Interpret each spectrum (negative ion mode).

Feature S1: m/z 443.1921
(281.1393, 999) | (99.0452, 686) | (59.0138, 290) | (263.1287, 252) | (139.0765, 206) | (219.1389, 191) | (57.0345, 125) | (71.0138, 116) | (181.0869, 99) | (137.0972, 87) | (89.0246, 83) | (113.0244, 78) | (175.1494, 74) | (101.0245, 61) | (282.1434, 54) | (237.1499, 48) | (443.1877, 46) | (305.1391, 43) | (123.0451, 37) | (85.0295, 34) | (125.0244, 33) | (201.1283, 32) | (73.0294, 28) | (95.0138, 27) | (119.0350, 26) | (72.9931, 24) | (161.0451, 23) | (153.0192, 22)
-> Ion C21H31O10-, likely [M-H]- of C21H32O10; structure open. Energy setting: 27.5.
Peak assignments: 443.1877 precursor | 305.1391 C17H21O5- | 281.1393 C15H21O5- | 263.1287 C15H19O4- | 237.1499 C14H21O3- | 219.1389 C14H19O2- | 181.0869 C10H13O3- | 175.1494 C13H19- | 139.0765 C8H11O2- | 137.0972 C9H13O- | 113.0244 C5H5O3- | 101.0245 C4H5O3- | 99.0452 C5H7O2- | 89.0246 C3H5O3- | 71.0138 C3H3O2- | 59.0138 C2H3O2- | 57.0345 C3H5O-

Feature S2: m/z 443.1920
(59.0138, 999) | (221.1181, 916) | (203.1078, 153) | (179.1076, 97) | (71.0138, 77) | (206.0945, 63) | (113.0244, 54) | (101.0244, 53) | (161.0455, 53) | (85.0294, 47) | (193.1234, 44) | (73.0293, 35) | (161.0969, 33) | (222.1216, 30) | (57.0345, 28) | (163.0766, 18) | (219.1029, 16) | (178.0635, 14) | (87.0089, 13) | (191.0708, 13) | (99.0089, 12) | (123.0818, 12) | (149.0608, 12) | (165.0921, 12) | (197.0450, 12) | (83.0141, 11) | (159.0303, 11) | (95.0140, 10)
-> Composition C21H31O10-; not identified further. Energy setting: 27.5.
Peak assignments: 221.1181 C13H17O3- | 203.1078 C13H15O2- | 193.1234 C12H17O2- | 179.1076 C11H15O2- | 161.0455 C6H9O5- | 113.0244 C5H5O3- | 101.0244 C4H5O3- | 85.0294 C4H5O2- | 71.0138 C3H3O2- | 59.0138 C2H3O2-

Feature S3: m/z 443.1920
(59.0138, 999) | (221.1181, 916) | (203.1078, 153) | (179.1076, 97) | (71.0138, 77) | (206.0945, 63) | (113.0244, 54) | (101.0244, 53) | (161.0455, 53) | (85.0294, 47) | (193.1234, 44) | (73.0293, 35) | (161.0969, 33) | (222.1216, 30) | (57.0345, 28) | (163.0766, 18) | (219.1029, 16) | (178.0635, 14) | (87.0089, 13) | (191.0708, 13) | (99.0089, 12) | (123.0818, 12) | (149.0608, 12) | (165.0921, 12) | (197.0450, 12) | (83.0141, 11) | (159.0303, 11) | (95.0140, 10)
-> Composition C21H31O10-; not identified further. Energy setting: 27.5.
Peak assignments: 221.1181 C13H17O3- | 203.1078 C13H15O2- | 193.1234 C12H17O2- | 179.1076 C11H15O2- | 161.0455 C6H9O5- | 113.0244 C5H5O3- | 101.0244 C4H5O3- | 85.0294 C4H5O2- | 71.0138 C3H3O2- | 59.0138 C2H3O2-

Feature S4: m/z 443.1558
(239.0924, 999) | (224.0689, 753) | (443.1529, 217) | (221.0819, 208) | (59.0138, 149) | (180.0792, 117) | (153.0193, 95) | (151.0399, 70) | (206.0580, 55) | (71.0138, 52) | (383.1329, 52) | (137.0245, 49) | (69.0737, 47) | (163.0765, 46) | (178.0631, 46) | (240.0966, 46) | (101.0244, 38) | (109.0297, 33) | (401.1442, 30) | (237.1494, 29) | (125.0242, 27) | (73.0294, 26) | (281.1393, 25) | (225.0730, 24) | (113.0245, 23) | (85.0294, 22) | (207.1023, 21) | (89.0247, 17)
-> Ion C20H27O11-, likely [M-H]- of C20H28O11; structure open. Energy setting: 27.5.
Peak assignments: 443.1529 precursor | 239.0924 C12H15O5- | 224.0689 C11H12O5-• | 221.0819 C12H13O4- | 180.0792 C10H12O3-• | 163.0765 C10H11O2- | 153.0193 C7H5O4- | 151.0399 C8H7O3- | 137.0245 C7H5O3- | 71.0138 C3H3O2- | 59.0138 C2H3O2-

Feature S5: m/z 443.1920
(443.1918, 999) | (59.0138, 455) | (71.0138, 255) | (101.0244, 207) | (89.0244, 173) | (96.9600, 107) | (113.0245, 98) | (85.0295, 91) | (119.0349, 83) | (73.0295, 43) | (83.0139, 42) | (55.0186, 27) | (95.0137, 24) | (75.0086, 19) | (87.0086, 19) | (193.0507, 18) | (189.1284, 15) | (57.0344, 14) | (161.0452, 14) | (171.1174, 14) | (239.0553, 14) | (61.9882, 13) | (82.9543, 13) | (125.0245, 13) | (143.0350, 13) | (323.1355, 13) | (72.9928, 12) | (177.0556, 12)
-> Ion C21H31O10-, likely [M-H]- of C21H32O10; structure open. Energy setting: 27.5.
Peak assignments: 443.1918 precursor | 119.0349 C4H7O4- | 113.0245 C5H5O3- | 101.0244 C4H5O3- | 95.0137 C5H3O2- | 89.0244 C3H5O3- | 87.0086 C3H3O3- | 85.0295 C4H5O2- | 83.0139 C4H3O2- | 75.0086 C2H3O3- | 73.0295 C3H5O2- | 71.0138 C3H3O2- | 59.0138 C2H3O2- | 55.0186 C3H3O-
Possible structures for C21H32O10 [M-H]- (probability): dihydrophaseic acid 4-O-glucoside, CC(C=CC1(O)C2(C)COC1(C)CC(OC1OC(CO)C(O)C(O)C1O)C2)=CC(=O)O: 16% | other: 84%

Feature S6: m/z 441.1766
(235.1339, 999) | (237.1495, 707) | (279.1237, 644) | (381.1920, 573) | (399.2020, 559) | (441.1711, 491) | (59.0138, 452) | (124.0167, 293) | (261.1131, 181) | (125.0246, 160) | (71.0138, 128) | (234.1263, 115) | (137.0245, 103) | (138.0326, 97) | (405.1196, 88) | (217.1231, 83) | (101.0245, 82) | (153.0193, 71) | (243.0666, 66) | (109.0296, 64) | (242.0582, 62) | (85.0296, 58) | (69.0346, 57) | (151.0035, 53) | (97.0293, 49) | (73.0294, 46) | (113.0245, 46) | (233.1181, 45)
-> Ion C21H29O10-, likely [M-H]- of C21H30O10; structure open. Energy setting: 27.5.
Peak assignments: 279.1237 C15H19O5- | 261.1131 C15H17O4- | 237.1495 C14H21O3- | 235.1339 C14H19O3- | 234.1263 C14H18O3-• | 233.1181 C14H17O3- | 217.1231 C14H17O2- | 153.0193 C7H5O4- | 137.0245 C7H5O3- | 125.0246 C6H5O3- | 124.0167 C6H4O3-• | 113.0245 C5H5O3- | 109.0296 C6H5O2- | 101.0245 C4H5O3- | 97.0293 C5H5O2- | 85.0296 C4H5O2- | 73.0294 C3H5O2- | 71.0138 C3H3O2- | 69.0346 C4H5O- | 59.0138 C2H3O2-

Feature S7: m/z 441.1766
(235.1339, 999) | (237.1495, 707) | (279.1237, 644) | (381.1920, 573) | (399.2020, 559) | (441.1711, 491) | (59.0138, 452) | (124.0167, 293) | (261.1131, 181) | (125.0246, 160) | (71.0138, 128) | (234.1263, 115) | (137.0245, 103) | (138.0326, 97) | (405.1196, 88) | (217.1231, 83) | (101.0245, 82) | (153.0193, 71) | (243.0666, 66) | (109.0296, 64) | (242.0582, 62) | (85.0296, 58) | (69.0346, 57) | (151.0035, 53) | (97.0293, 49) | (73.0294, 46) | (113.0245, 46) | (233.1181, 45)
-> Ion C21H29O10-, likely [M-H]- of C21H30O10; structure open. Energy setting: 27.5.
Peak assignments: 279.1237 C15H19O5- | 261.1131 C15H17O4- | 237.1495 C14H21O3- | 235.1339 C14H19O3- | 234.1263 C14H18O3-• | 233.1181 C14H17O3- | 217.1231 C14H17O2- | 153.0193 C7H5O4- | 137.0245 C7H5O3- | 125.0246 C6H5O3- | 124.0167 C6H4O3-• | 113.0245 C5H5O3- | 109.0296 C6H5O2- | 101.0245 C4H5O3- | 97.0293 C5H5O2- | 85.0296 C4H5O2- | 73.0294 C3H5O2- | 71.0138 C3H3O2- | 69.0346 C4H5O- | 59.0138 C2H3O2-

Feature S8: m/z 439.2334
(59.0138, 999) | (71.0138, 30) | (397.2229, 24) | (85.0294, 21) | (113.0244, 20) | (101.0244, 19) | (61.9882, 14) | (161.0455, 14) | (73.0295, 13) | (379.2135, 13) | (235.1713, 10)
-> Ion C23H35O8-, likely [M-H]- of C23H36O8; structure open. Energy setting: 27.5.
Peak assignments: 59.0138 C2H3O2-

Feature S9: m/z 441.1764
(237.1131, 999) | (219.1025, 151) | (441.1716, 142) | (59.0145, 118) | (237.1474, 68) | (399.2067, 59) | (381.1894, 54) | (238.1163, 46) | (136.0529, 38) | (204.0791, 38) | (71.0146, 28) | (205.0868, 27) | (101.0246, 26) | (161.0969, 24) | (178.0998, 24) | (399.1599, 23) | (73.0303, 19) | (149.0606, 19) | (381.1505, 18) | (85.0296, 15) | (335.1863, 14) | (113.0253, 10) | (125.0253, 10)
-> Ion C21H29O10-, likely [M-H]- of C21H30O10; structure open. Energy setting: 27.5.
Peak assignments: 237.1131 C13H17O4- | 219.1025 C13H15O3- | 59.0145 C2H3O2-

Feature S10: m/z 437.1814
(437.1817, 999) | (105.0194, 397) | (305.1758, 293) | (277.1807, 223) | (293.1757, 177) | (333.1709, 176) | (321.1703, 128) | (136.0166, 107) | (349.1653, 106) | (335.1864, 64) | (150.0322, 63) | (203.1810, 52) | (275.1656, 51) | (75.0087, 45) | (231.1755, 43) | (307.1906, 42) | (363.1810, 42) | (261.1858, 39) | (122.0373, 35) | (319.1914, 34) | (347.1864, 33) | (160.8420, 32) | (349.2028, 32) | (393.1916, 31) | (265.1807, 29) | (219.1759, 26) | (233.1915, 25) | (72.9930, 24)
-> Ion C22H29O9-, likely [M-H]- of C22H30O9; structure open. Energy setting: 27.5.
Peak assignments: 437.1817 precursor | 393.1916 C21H29O7- loss of CO2 | 363.1810 C20H27O6- loss of C2H2O3 | 349.2028 C20H29O5- loss of C2O4 | 349.1653 C19H25O6- loss of C3H4O3 | 347.1864 C20H27O5- loss of C2H2O4 | 335.1864 C19H27O5- | 333.1709 C19H25O5- | 321.1703 C18H25O5- | 319.1914 C19H27O4- | 307.1906 C18H27O4- | 305.1758 C18H25O4- | 293.1757 C17H25O4- | 277.1807 C17H25O3- | 275.1656 C17H23O3- | 265.1807 C16H25O3- | 261.1858 C17H25O2- | 233.1915 C16H25O- | 231.1755 C16H23O- | 219.1759 C15H23O- | 203.1810 C15H23- | 150.0322 C8H6O3-• | 136.0166 C7H4O3-• | 105.0194 C3H5O4- | 75.0087 C2H3O3- | 72.9930 C2HO3-

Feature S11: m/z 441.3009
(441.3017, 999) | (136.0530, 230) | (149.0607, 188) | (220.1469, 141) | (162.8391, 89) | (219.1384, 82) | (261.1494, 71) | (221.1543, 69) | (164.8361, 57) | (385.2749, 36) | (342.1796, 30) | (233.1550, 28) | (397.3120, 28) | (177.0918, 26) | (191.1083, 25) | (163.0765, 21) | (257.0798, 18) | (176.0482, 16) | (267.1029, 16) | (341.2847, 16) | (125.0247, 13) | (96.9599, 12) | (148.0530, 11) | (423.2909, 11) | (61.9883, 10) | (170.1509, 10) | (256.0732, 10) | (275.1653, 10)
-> Composition C28H41O4-; not identified further. Energy setting: 27.5.
Peak assignments: 441.3017 precursor | 423.2909 C28H39O3- loss of H2O | 397.3120 C27H41O2- loss of CO2 | 385.2749 C25H37O3- loss of C3H4O | 341.2847 C24H37O- | 275.1653 C17H23O3- | 261.1494 C16H21O3- | 233.1550 C15H21O2- | 221.1543 C14H21O2- | 220.1469 C14H20O2-• | 219.1384 C14H19O2- | 191.1083 C12H15O2- | 177.0918 C11H13O2- | 163.0765 C10H11O2- | 149.0607 C9H9O2- | 136.0530 C8H8O2-• | 125.0247 C6H5O3-

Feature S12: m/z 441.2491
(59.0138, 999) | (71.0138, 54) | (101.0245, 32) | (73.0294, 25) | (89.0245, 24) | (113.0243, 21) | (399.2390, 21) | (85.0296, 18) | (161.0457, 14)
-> Ion C23H37O8-, likely [M-H]- of C23H38O8; structure open. Energy setting: 27.5.
Peak assignments: 71.0138 C3H3O2- | 59.0138 C2H3O2-

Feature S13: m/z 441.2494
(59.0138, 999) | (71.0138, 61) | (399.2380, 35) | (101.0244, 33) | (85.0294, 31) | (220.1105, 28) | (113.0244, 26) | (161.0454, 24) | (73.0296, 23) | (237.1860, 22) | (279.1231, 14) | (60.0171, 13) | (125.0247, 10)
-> Ion C23H37O8-, likely [M-H]- of C23H38O8; structure open. Energy setting: 27.5.
Peak assignments: 71.0138 C3H3O2- | 59.0138 C2H3O2-

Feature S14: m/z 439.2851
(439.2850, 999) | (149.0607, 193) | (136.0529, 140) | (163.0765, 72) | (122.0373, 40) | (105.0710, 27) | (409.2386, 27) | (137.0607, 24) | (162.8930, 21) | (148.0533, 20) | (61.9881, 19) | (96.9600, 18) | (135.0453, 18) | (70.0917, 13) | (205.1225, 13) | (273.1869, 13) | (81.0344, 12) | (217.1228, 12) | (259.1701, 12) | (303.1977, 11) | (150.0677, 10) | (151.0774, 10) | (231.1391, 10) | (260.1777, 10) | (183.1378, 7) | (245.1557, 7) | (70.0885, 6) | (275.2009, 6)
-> Ion C28H39O4-, likely [M-H]- of C28H40O4; structure open. Energy setting: 27.5.
Peak assignments: 439.2850 precursor | 409.2386 C26H33O4- loss of C2H6 | 303.1977 C19H27O3- | 273.1869 C18H25O2- | 259.1701 C17H23O2- | 231.1391 C15H19O2- | 217.1228 C14H17O2- | 205.1225 C13H17O2- | 163.0765 C10H11O2- | 151.0774 C9H11O2- | 149.0607 C9H9O2- | 148.0533 C9H8O2-• | 137.0607 C8H9O2- | 136.0529 C8H8O2-• | 135.0453 C8H7O2- | 122.0373 C7H6O2-• | 105.0710 C8H9- | 81.0344 C5H5O-
Possible structures for C28H40O4 [M-H]- (probability): COc1cc(O)cc(CCCCCC=CCCCCCCCc2cc(O)cc(OC)c2)c1 (in silico): 13% | COc1cc(O)cc(CCCCCC=CCCCCCCCc2cc(O)c(C)c(O)c2)c1: 5% | COc1cc(CCCCCCCC=CCCCCCc2cc(O)cc(O)c2)cc(OC)c1 (in silico): 4% | other: 78%

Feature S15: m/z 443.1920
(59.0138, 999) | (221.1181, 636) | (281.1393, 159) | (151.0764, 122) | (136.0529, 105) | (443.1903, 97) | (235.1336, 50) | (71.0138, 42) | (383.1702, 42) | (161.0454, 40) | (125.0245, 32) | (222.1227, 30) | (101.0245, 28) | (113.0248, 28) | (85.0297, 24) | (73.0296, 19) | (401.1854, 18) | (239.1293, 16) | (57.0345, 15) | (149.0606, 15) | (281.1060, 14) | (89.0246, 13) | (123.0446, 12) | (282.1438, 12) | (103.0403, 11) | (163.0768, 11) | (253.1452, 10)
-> Composition C21H31O10-; not identified further. Energy setting: 27.5.
Peak assignments: 443.1903 precursor | 383.1702 C19H27O8- loss of C2H4O2 | 281.1393 C15H21O5- | 235.1336 C14H19O3- | 221.1181 C13H17O3- | 161.0454 C6H9O5- | 151.0764 C9H11O2- | 136.0529 C8H8O2-• | 71.0138 C3H3O2- | 59.0138 C2H3O2-

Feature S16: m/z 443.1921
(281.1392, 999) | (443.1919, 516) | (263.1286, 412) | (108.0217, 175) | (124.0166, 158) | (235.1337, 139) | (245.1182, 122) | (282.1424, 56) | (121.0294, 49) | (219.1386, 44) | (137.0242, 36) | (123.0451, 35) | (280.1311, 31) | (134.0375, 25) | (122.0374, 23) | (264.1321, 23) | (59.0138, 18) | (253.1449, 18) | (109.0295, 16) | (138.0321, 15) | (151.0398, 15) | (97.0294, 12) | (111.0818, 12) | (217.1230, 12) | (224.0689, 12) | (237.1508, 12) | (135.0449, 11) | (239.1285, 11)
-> Ion C21H31O10-, likely [M-H]- of C21H32O10; structure open. Energy setting: 27.5.
Peak assignments: 443.1919 precursor | 281.1392 C15H21O5- | 263.1286 C15H19O4- | 245.1182 C15H17O3- | 235.1337 C14H19O3- | 219.1386 C14H19O2- | 124.0166 C6H4O3-• | 121.0294 C7H5O2- | 108.0217 C6H4O2-•

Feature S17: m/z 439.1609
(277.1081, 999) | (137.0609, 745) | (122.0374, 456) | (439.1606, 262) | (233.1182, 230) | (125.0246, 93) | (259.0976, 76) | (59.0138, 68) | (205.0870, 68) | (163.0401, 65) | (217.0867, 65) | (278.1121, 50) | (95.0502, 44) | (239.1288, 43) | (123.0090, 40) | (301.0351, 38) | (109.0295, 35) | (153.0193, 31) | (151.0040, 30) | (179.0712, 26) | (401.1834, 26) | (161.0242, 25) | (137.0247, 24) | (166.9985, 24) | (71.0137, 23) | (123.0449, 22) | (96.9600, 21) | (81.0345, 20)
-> Ion C21H27O10-, likely [M-H]- of C21H28O10; structure open. Energy setting: 27.5.
Peak assignments: 439.1606 precursor | 277.1081 C15H17O5- | 259.0976 C15H15O4- | 239.1288 C13H19O4- | 233.1182 C14H17O3- | 217.0867 C13H13O3- | 205.0870 C12H13O3- | 163.0401 C9H7O3- | 137.0609 C8H9O2- | 125.0246 C6H5O3- | 122.0374 C7H6O2-• | 95.0502 C6H7O- | 59.0138 C2H3O2-

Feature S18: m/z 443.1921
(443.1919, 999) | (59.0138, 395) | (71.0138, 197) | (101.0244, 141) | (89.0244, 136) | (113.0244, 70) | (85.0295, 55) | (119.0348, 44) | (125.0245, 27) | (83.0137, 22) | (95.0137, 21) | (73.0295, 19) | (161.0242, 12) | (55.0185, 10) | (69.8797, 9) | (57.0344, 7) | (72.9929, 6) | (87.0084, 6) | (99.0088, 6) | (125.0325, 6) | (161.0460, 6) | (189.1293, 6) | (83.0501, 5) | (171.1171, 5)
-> Ion C21H31O10-, likely [M-H]- of C21H32O10; structure open. Likely class: Prenol lipids. Energy setting: 27.5.
Peak assignments: 443.1919 precursor | 125.0245 C6H5O3- | 119.0348 C4H7O4- | 113.0244 C5H5O3- | 101.0244 C4H5O3- | 95.0137 C5H3O2- | 89.0244 C3H5O3- | 85.0295 C4H5O2- | 83.0137 C4H3O2- | 73.0295 C3H5O2- | 71.0138 C3H3O2- | 59.0138 C2H3O2-
Possible structures for C21H32O10 [M-H]- (probability): dihydrophaseic acid 4-O-glucoside, CC(C=CC1(O)C2(C)COC1(C)CC(OC1OC(CO)C(O)C(O)C1O)C2)=CC(=O)O: 16% | other: 84%

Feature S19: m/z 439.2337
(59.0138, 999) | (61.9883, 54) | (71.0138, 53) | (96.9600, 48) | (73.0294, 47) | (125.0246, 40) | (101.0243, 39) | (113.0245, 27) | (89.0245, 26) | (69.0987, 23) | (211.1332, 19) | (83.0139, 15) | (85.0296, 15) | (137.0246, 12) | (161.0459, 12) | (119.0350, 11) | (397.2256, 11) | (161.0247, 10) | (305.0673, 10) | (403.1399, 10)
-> Ion C23H35O8-, likely [M-H]- of C23H36O8; structure open. Likely class: Prenol lipids. Energy setting: 27.5.
Peak assignments: 125.0246 C6H5O3- | 73.0294 C3H5O2- | 71.0138 C3H3O2- | 59.0138 C2H3O2-

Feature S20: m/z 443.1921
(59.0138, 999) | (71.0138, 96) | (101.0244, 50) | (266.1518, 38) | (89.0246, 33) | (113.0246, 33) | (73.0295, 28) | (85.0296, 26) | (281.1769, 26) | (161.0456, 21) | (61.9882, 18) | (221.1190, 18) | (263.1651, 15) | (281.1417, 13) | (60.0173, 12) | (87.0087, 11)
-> Composition C21H31O10-; not identified further. Energy setting: 27.5.
Peak assignments: 101.0244 C4H5O3- | 71.0138 C3H3O2- | 59.0138 C2H3O2-

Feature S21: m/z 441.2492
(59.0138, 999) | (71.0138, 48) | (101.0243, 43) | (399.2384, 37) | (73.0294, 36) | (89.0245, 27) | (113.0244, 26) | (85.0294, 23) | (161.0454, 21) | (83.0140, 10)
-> Ion C23H37O8-, likely [M-H]- of C23H38O8; structure open. Energy setting: 27.5.
Peak assignments: 101.0243 C4H5O3- | 71.0138 C3H3O2- | 59.0138 C2H3O2-

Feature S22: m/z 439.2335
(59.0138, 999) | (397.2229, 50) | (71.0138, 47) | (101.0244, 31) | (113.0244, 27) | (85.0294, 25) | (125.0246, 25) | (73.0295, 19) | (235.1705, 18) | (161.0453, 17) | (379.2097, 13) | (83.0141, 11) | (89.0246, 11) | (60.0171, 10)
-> Ion C23H35O8-, likely [M-H]- of C23H36O8; structure open. Energy setting: 27.5.
Peak assignments: 397.2229 C21H33O7- loss of C2H2O | 71.0138 C3H3O2- | 59.0138 C2H3O2-

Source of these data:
Species named by the depositors: Ardisia japonica
MS platform: Q Exactive
Data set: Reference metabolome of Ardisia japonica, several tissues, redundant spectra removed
